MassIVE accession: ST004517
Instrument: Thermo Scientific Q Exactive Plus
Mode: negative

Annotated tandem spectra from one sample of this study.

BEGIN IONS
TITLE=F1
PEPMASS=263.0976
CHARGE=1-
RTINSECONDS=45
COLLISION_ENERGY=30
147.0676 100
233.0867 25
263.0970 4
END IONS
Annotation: Ion C12H15N4OS-, likely [M-H]- of C12H16N4OS; structure open.
Peak assignments: 263.0970 = precursor | 233.0867 = C11H13N4S- | 147.0676 = C7H7N4-

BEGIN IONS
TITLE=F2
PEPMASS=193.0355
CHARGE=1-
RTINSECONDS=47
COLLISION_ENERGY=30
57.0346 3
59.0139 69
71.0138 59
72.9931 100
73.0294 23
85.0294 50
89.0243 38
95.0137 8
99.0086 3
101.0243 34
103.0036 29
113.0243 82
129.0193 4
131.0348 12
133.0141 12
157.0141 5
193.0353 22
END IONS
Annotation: Ion formula C6H9O7-; adduct and structure open. Likely class: Organooxygen compounds.
Peak assignments: 193.0353 = precursor | 157.0141 = C6H5O5- | 133.0141 = C4H5O5- | 131.0348 = C5H7O4- | 113.0243 = C5H5O3- | 103.0036 = C3H3O4- | 101.0243 = C4H5O3- | 95.0137 = C5H3O2- | 89.0243 = C3H5O3- | 85.0294 = C4H5O2- | 73.0294 = C3H5O2- | 72.9931 = C2HO3- | 71.0138 = C3H3O2- | 59.0139 = C2H3O2-

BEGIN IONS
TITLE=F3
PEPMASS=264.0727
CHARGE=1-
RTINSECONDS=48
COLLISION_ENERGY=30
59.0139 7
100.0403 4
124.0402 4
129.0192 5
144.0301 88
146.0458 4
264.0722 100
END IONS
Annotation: Ion C9H14NO8-, likely [M-H]- of C9H15NO8; structure open.
Peak assignments: 264.0722 = precursor | 146.0458 = C5H8NO4- | 144.0301 = C5H6NO4- | 129.0192 = C5H5O4- | 124.0402 = C6H6NO2- | 100.0403 = C4H6NO2- | 59.0139 = C2H3O2-

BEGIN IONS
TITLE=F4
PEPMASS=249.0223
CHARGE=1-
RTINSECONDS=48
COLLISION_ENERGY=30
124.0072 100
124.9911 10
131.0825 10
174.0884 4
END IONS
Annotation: Ion formula C4H13N2O6S2-; adduct and structure open.
Peak assignments: 124.9911 = C2H5O4S- | 124.0072 = C2H6NO3S-

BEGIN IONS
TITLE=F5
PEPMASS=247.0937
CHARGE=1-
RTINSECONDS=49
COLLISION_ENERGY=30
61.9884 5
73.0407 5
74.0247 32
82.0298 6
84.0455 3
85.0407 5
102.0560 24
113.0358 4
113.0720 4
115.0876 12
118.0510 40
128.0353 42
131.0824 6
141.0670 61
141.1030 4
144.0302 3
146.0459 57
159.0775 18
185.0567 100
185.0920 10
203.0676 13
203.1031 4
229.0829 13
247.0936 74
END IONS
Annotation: Ion C9H15N2O6-, likely [M-H]- of C9H16N2O6; structure open. Likely class: Carboxylic acids and derivatives.
Structure candidates for C9H16N2O6 [M-H]-, most likely first: 0.18 Thr-Glu, CC(O)C(N)C(=O)NC(CCC(=O)O)C(=O)O | 0.12 Glu-Thr, CC(O)C(NC(=O)C(N)CCC(=O)O)C(=O)O | 0.70 none of these
Peak assignments: 247.0936 = precursor | 229.0829 = C9H13N2O5- | 203.1031 = C8H15N2O4- | 203.0676 = C7H11N2O5- | 185.0920 = C8H13N2O3- | 185.0567 = C7H9N2O4- | 159.0775 = C6H11N2O3- | 146.0459 = C5H8NO4- | 141.0670 = C6H9N2O2- | 131.0824 = C5H11N2O2- | 128.0353 = C5H6NO3- | 118.0510 = C4H8NO3- | 115.0876 = C5H11N2O- | 113.0358 = C4H5N2O2- | 102.0560 = C4H8NO2- | 85.0407 = C3H5N2O- | 82.0298 = C4H4NO- | 74.0247 = C2H4NO2- | 73.0407 = C2H5N2O-

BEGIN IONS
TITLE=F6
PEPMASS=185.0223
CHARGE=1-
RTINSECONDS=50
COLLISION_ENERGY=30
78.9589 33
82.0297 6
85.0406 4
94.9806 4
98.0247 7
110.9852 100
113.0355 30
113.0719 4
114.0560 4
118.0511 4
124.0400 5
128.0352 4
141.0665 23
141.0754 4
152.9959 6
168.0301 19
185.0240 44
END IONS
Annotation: Ion formula C4H10O6P-; adduct and structure open. Likely class: Organic phosphoric acids and derivatives.
Peak assignments: 185.0240 = precursor | 152.9959 = C3H6O5P- | 110.9852 = CH4O4P- | 78.9589 = O3P-

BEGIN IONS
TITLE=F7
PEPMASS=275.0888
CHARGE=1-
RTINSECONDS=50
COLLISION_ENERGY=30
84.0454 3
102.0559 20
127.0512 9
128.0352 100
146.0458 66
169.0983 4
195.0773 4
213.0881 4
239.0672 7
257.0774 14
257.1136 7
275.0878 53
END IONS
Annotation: Ion formula C10H15N2O7-; adduct and structure open.
Peak assignments: 275.0878 = precursor | 257.0774 = C10H13N2O6- | 239.0672 = C10H11N2O5- | 213.0881 = C9H13N2O4- | 169.0983 = C8H13N2O2- | 146.0458 = C5H8NO4- | 128.0352 = C5H6NO3- | 127.0512 = C5H7N2O2- | 102.0559 = C4H8NO2-

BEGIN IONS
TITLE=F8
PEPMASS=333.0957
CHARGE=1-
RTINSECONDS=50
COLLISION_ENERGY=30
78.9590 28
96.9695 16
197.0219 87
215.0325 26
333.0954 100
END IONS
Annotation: Ion formula C10H22O10P-; adduct and structure open. Likely class: Organic phosphoric acids and derivatives.
Peak assignments: 333.0954 = precursor | 215.0325 = C5H12O7P- | 197.0219 = C5H10O6P- | 96.9695 = H2O4P- | 78.9590 = O3P-

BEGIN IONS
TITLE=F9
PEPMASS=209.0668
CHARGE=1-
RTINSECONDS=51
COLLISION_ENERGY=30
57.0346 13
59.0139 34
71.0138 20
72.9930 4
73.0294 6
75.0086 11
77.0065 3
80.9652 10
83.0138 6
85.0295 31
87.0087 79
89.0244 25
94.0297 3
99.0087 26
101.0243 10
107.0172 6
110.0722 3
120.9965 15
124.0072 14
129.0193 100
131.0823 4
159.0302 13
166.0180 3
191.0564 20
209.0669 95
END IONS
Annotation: Ion formula C7H13O7-; adduct and structure open.
Peak assignments: 209.0669 = precursor | 191.0564 = C7H11O6- | 159.0302 = C6H7O5- | 129.0193 = C5H5O4- | 101.0243 = C4H5O3- | 99.0087 = C4H3O3- | 89.0244 = C3H5O3- | 87.0087 = C3H3O3- | 85.0295 = C4H5O2- | 83.0138 = C4H3O2- | 75.0086 = C2H3O3- | 73.0294 = C3H5O2- | 72.9930 = C2HO3- | 71.0138 = C3H3O2- | 59.0139 = C2H3O2- | 57.0346 = C3H5O-

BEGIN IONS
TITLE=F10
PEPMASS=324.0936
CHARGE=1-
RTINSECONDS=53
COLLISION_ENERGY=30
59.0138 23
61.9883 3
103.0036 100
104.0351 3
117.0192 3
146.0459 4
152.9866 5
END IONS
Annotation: Ion formula C11H18NO10-; adduct and structure open.
Peak assignments: 146.0459 = C5H8NO4- | 103.0036 = C3H3O4- | 59.0138 = C2H3O2-

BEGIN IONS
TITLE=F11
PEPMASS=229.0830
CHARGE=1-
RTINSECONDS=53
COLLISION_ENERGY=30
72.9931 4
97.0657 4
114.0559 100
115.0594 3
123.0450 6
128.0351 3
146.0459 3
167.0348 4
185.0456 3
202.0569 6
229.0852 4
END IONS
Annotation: Ion C9H13N2O5-, likely [M-H]- of C9H14N2O5; structure open. Likely class: Carboxylic acids and derivatives.
Structure candidates for C9H14N2O5 [M-H]-, most likely first: 0.48 Aspartyl-proline, NC(CC(=O)O)C(=O)N1CCCC1C(=O)O | 0.52 none of these
Peak assignments: 229.0852 = precursor | 167.0348 = C8H7O4- | 123.0450 = C7H7O2- | 114.0559 = C5H8NO2- | 72.9931 = C2HO3-

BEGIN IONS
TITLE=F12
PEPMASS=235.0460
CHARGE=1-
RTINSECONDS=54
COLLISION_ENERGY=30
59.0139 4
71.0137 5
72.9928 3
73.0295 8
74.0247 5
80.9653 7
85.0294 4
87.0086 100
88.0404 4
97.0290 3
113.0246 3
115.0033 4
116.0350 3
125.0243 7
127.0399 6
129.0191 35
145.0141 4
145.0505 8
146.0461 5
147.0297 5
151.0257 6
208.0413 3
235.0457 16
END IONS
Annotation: Ion formula C8H11O8-; adduct and structure open.
Peak assignments: 235.0457 = precursor | 147.0297 = C5H7O5- | 145.0505 = C6H9O4- | 129.0191 = C5H5O4- | 127.0399 = C6H7O3- | 125.0243 = C6H5O3- | 87.0086 = C3H3O3- | 85.0294 = C4H5O2- | 73.0295 = C3H5O2- | 71.0137 = C3H3O2-

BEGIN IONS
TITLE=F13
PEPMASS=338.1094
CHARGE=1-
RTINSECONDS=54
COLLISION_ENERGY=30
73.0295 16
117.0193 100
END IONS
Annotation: Tentative composition C12H20NO10-.
Peak assignments: 117.0193 = C4H5O4- | 73.0295 = C3H5O2-

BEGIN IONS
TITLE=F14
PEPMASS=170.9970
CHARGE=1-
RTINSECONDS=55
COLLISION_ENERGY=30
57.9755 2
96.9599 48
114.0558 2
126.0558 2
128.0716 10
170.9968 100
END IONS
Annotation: Ion formula C3H7O6S-; adduct and structure open. Another ion of the same compound would help confirm this.
Peak assignments: 170.9968 = precursor | 96.9599 = HO4S-

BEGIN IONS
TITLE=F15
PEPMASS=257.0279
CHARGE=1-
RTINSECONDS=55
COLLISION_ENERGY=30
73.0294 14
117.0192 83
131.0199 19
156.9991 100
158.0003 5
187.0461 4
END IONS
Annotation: Ion C8H10NaO8-, likely [M+Na-2H]- of C8H12O8; structure open. Another ion of the same compound would help confirm this.
Peak assignments: 156.9991 = C2H5O8- | 117.0192 = C4H5O4- | 73.0294 = C3H5O2-

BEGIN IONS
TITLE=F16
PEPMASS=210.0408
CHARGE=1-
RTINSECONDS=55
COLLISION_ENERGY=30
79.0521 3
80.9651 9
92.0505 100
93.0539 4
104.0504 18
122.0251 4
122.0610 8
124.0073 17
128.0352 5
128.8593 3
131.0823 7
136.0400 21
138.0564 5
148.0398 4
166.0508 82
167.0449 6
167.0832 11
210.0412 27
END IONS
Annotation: Ion C9H8NO5-, likely [M-H]- of C9H9NO5; structure open.
Structure candidates for C9H9NO5 [M-H]-, most likely first: 0.06 4-(2-hydroxyethyl)pyridine-2,6-dicarboxylic acid, O=C(O)c1cc(CCO)cc(C(=O)O)n1 | 0.04 O=C(O)C(=O)C=CC1=CNC(C(=O)O)C1 | 0.90 none of these
Peak assignments: 210.0412 = precursor | 166.0508 = C8H8NO3- | 138.0564 = C7H8NO2- | 136.0400 = C7H6NO2- | 128.0352 = C5H6NO3- | 122.0610 = C7H8NO- | 122.0251 = C6H4NO2- | 104.0504 = C7H6N- | 92.0505 = C6H6N-

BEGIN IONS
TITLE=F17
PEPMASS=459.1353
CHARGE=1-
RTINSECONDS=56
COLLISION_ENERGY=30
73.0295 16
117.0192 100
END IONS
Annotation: Tentative composition C16H27O15-.
Peak assignments: 117.0192 = C4H5O4- | 73.0295 = C3H5O2-

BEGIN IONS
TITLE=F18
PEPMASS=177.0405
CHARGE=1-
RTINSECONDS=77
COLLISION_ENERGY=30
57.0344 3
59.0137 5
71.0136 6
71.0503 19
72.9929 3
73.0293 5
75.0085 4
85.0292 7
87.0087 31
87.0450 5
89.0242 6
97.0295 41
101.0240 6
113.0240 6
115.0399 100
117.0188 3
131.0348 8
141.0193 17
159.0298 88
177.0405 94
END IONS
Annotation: Ion formula C6H9O6-; adduct and structure open.
Peak assignments: 177.0405 = precursor | 159.0298 = C6H7O5- | 141.0193 = C6H5O4- | 131.0348 = C5H7O4- | 115.0399 = C5H7O3- | 113.0240 = C5H5O3- | 101.0240 = C4H5O3- | 97.0295 = C5H5O2- | 89.0242 = C3H5O3- | 87.0450 = C4H7O2- | 87.0087 = C3H3O3- | 85.0292 = C4H5O2- | 75.0085 = C2H3O3- | 73.0293 = C3H5O2- | 71.0503 = C4H7O- | 71.0136 = C3H3O2- | 59.0137 = C2H3O2-

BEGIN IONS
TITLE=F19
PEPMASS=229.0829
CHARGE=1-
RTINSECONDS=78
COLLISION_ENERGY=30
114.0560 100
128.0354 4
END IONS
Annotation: Ion C9H13N2O5-, likely [M-H]- of C9H14N2O5; structure open. Likely class: Carboxylic acids and derivatives.
Structure candidates for C9H14N2O5 [M-H]-, most likely first: 0.13 Aspartyl-proline, NC(CC(=O)O)C(=O)N1CCCC1C(=O)O | 0.87 none of these
Peak assignments: 114.0560 = C5H8NO2-

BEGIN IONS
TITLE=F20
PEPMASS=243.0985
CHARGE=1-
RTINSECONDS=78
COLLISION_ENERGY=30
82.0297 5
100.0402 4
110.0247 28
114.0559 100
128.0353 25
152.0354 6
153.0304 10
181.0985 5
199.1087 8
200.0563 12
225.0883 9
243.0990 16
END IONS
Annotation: Ion formula C10H15N2O5-; adduct and structure open. Likely class: Carboxylic acids and derivatives.
Peak assignments: 243.0990 = precursor | 225.0883 = C10H13N2O4- | 200.0563 = C8H10NO5- | 199.1087 = C9H15N2O3- | 181.0985 = C9H13N2O2- | 153.0304 = C6H5N2O3- | 152.0354 = C7H6NO3- | 128.0353 = C5H6NO3- | 114.0559 = C5H8NO2- | 110.0247 = C5H4NO2- | 82.0297 = C4H4NO-

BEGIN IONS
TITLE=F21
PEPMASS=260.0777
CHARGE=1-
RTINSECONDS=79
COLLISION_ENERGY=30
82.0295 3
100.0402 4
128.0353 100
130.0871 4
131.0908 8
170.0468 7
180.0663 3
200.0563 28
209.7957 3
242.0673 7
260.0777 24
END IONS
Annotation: Ion formula C10H14NO7-; adduct and structure open. Likely class: Carboxylic acids and derivatives.
Peak assignments: 260.0777 = precursor | 242.0673 = C10H12NO6- | 200.0563 = C8H10NO5- | 128.0353 = C5H6NO3-

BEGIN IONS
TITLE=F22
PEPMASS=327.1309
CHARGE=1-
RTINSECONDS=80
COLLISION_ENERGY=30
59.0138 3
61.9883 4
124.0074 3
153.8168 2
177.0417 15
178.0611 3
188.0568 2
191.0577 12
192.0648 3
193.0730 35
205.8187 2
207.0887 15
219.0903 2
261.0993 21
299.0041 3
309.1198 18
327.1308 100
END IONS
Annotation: Tentative composition C13H19N4O6-.
Peak assignments: 327.1308 = precursor | 309.1198 = C13H17N4O5- | 261.0993 = C12H13N4O3- | 207.0887 = C9H11N4O2- | 193.0730 = C8H9N4O2- | 191.0577 = C8H7N4O2- | 188.0568 = C7H10NO5- | 178.0611 = C8H8N3O2- | 177.0417 = C7H5N4O2- | 59.0138 = C2H3O2-
